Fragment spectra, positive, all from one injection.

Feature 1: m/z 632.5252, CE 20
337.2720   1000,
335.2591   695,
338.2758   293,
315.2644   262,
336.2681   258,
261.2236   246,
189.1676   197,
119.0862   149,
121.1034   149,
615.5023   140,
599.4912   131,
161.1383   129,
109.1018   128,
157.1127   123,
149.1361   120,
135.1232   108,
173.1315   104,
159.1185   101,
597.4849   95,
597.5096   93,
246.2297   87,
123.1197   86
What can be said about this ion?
Composition C39H70NO5+; not identified further. Likely class: Glycerolipids. Observed at 4.7 min.
Peak formulas, by exact mass: 599.4912 C38H65NO4+• | 597.4849 C39H65O4+ loss of H2O + NH3 | 337.2720 C21H37O3+ | 336.2681 C24H34N+ | 335.2591 C21H35O3+ | 173.1315 C13H17+ | 119.0862 C9H11+ | 109.1018 C8H13+

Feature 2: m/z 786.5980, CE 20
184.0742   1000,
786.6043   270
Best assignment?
Composition C44H85NO8P+; not identified further. Observed at 4.7 min.
Peak formulas, by exact mass: 786.6043 C44H85NO8P+ precursor | 184.0742 C5H15NO4P+

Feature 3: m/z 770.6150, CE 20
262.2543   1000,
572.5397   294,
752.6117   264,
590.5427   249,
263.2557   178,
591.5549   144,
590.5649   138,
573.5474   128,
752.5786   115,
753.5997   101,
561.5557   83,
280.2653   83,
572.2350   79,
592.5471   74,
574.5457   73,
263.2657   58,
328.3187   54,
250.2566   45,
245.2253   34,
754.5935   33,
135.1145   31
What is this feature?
C44H84NO9+; most likely C44H83NO9 as [M+H]+. No structure assigned. Observed at 4.7 min.
Peak formulas, by exact mass: 752.5786 C44H80O9+• | 590.5649 C42H72N+ | 590.5427 C42H70O+• | 573.5474 C35H73O5+ | 572.5397 C38H70NO2+ | 262.2543 C18H32N+

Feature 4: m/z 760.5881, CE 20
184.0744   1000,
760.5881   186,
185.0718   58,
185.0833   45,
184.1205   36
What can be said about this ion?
PC 34:1, C42H82NO8P, [M+H]+; phosphatidylcholine by its class-specific fragments. Observed at 4.7 min.
Peak formulas, by exact mass: 760.5881 C42H83NO8P+ precursor | 184.0744 C5H15NO4P+

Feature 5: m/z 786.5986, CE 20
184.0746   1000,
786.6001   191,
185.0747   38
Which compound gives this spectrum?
Composition C44H85NO8P+; not identified further. Likely class: Glycerophospholipids. Observed at 4.7 min.
Peak formulas, by exact mass: 786.6001 C44H85NO8P+ precursor | 184.0746 C12H10NO+

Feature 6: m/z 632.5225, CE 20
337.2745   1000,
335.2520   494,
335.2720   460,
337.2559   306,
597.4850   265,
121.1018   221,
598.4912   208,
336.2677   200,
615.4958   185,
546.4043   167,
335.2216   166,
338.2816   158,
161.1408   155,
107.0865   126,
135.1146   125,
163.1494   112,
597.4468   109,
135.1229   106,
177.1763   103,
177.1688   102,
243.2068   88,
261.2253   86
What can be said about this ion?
C39H70NO5+; most likely C39H66O5 as [M+NH4]+. No structure assigned. Likely class: Glycerolipids. Observed at 4.7 min.
Peak formulas, by exact mass: 615.4958 C39H67O5+ loss of NH3 | 597.4850 C39H65O4+ loss of H2O + NH3 | 337.2745 C21H37O3+ | 336.2677 C24H34N+ | 335.2720 C25H35+ | 335.2216 C20H31O4+ | 121.1018 C9H13+ | 107.0865 C8H11+

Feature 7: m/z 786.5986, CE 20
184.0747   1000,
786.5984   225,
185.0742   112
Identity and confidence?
Composition C44H85NO8P+; not identified further. Likely class: Glycerophospholipids. Observed at 4.7 min.
Peak formulas, by exact mass: 786.5984 C44H85NO8P+ precursor | 184.0747 C12H10NO+

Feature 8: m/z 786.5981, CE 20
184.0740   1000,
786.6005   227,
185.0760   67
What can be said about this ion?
Composition C44H85NO8P+; not identified further. Likely class: Glycerophospholipids. Observed at 4.7 min.
Peak formulas, by exact mass: 786.6005 C44H85NO8P+ precursor | 184.0740 C5H15NO4P+

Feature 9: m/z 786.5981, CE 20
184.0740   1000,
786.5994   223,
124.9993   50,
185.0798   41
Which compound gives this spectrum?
Fragments are those of a phosphatidylcholine. Mass fits PC 36:2, C44H84NO8P, as [M+H]+. Observed at 4.7 min.
Peak formulas, by exact mass: 786.5994 C44H85NO8P+ precursor | 184.0740 C5H15NO4P+ | 124.9993 C2H6O4P+

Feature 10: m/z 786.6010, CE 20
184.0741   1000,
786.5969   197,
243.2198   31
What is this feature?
PC 36:2, C44H84NO8P, [M+H]+; phosphatidylcholine by its class-specific fragments. Observed at 4.7 min.
Peak formulas, by exact mass: 786.5969 C44H85NO8P+ precursor | 184.0741 C5H15NO4P+

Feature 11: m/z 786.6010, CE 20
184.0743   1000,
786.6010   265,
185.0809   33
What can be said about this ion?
Fragments are those of a phosphatidylcholine. Mass fits PC 36:2, C44H84NO8P, as [M+H]+. Observed at 4.8 min.
Peak formulas, by exact mass: 786.6010 C44H85NO8P+ precursor | 184.0743 C5H15NO4P+

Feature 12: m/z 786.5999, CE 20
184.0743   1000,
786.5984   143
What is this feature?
Lipid: PC 36:2 (C44H84NO8P, [M+H]+). Observed at 4.8 min.
Peak formulas, by exact mass: 786.5984 C44H85NO8P+ precursor | 184.0743 C5H15NO4P+

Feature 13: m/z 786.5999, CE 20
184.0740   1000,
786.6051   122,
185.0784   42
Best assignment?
[M+H]+ of PC 36:2, C44H84NO8P (rule-based lipid annotation). Observed at 4.8 min.
Peak formulas, by exact mass: 786.6051 C44H85NO8P+ precursor | 184.0740 C5H15NO4P+

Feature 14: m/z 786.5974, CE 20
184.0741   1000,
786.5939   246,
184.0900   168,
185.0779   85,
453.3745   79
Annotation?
Level 3: PC 36:2 | C44H84NO8P | [M+H]+. Only the total of carbons and double bonds is known. Observed at 4.8 min.
Peak formulas, by exact mass: 786.5939 C44H85NO8P+ precursor | 184.0741 C5H15NO4P+

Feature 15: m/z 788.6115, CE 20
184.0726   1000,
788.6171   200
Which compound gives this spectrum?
Lipid: PC 36:1 (C44H86NO8P, [M+H]+). Observed at 4.9 min.
Peak formulas, by exact mass: 788.6171 C44H87NO8P+ precursor | 184.0726 C5H15NO4P+

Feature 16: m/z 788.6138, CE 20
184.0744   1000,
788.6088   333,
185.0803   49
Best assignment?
[M+H]+ of PC 36:1, C44H86NO8P (rule-based lipid annotation). Observed at 4.9 min.
Peak formulas, by exact mass: 788.6088 C44H87NO8P+ precursor | 184.0744 C5H15NO4P+

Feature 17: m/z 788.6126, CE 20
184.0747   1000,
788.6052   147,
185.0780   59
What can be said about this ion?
C44H87NO8P+; most likely C44H86NO8P as [M+H]+. No structure assigned. Likely class: Glycerophospholipids. Observed at 5.0 min.
Peak formulas, by exact mass: 184.0747 C12H10NO+

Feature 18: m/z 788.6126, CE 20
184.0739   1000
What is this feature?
PC 36:1, C44H86NO8P, [M+H]+; phosphatidylcholine by its class-specific fragments. Observed at 5.0 min.
Peak formulas, by exact mass: 184.0739 C5H15NO4P+

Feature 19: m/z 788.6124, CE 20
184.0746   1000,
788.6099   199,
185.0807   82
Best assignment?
Level 3: PC 36:1 | C44H86NO8P | [M+H]+. Observed at 5.0 min.
Peak formulas, by exact mass: 788.6099 C44H87NO8P+ precursor | 184.0746 C12H10NO+

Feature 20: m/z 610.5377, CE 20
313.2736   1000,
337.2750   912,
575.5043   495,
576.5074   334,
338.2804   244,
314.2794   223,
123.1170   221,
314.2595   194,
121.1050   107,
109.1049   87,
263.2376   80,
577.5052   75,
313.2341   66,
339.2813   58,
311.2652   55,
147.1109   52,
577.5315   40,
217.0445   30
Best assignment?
diacylglycerol; DG 16:0_18:2; C37H68O5; [M+NH4]+. Observed at 5.2 min.
Peak formulas, by exact mass: 575.5043 C37H67O4+ loss of H2O + NH3 | 337.2750 C21H37O3+ | 314.2595 C22H34O+• | 313.2736 C19H37O3+ | 263.2376 C18H31O+ | 123.1170 C9H15+

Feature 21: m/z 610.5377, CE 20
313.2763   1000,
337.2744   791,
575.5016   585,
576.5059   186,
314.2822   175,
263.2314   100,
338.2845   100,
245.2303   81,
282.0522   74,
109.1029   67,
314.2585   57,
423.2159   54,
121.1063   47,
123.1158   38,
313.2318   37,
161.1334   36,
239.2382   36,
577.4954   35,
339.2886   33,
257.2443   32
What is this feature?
Composition C37H72NO5+; not identified further. Likely class: Glycerolipids. Observed at 5.2 min.
Peak formulas, by exact mass: 575.5016 C37H67O4+ loss of H2O + NH3 | 337.2744 C21H37O3+ | 313.2763 C22H35N+•

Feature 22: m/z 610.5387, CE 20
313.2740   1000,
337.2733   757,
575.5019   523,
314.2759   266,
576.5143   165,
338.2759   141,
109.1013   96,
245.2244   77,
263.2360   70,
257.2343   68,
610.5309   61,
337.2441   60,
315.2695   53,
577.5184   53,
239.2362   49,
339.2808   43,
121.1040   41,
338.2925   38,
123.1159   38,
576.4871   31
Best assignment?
Level 3: DG 16:0_18:2 | C37H68O5 | [M+NH4]+. Observed at 5.2 min.
Peak formulas, by exact mass: 576.5143 C37H68O4+• | 575.5019 C37H67O4+ loss of H2O + NH3 | 337.2733 C21H37O3+ | 315.2695 C22H35O+ | 313.2740 C19H37O3+ | 263.2360 C18H31O+ | 239.2362 C16H31O+ | 109.1013 C8H13+

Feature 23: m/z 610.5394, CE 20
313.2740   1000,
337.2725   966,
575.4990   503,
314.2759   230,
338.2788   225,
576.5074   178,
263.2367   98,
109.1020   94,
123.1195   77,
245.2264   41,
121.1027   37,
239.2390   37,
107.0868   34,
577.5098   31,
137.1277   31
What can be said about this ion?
DG 16:0_18:2, C37H68O5, [M+NH4]+; diacylglycerol by its class-specific fragments. Observed at 5.2 min.
Peak formulas, by exact mass: 337.2725 C21H37O3+ | 313.2740 C19H37O3+ | 263.2367 C18H31O+ | 245.2264 C18H29+ | 109.1020 C8H13+

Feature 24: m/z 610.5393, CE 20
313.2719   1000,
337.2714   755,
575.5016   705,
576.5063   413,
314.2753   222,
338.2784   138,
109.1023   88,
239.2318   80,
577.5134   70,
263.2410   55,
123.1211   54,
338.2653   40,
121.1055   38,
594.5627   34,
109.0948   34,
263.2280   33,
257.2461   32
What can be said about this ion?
Level 3: DG 16:0_18:2 | C37H68O5 | [M+NH4]+. Observed at 5.3 min.
Peak formulas, by exact mass: 575.5016 C37H67O4+ loss of H2O + NH3 | 313.2719 C19H37O3+

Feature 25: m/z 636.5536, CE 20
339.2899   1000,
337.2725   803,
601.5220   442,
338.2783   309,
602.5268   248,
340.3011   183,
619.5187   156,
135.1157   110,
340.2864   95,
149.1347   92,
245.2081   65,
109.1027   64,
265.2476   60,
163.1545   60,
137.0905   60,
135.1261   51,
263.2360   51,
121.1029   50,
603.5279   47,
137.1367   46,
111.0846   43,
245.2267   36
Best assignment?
Head-group and chain ions give diacylglycerol: DG 18:1_18:2, C39H70O5, [M+NH4]+. Double-bond positions are not determined. Observed at 5.3 min.
Peak formulas, by exact mass: 602.5268 C39H70O4+• | 601.5220 C39H69O4+ loss of H2O + NH3 | 340.3011 C24H38N+ | 340.2864 C20H38NO3+ | 339.2899 C21H39O3+ | 337.2725 C21H37O3+ | 263.2360 C18H31O+

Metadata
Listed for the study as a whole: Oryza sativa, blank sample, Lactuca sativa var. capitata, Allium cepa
Instrument: Waters Xevo G2 Q-Tof
Run details: cultivar: Tachisuzuka; organism: Oryza sativa; tissue: caryopsis
Project: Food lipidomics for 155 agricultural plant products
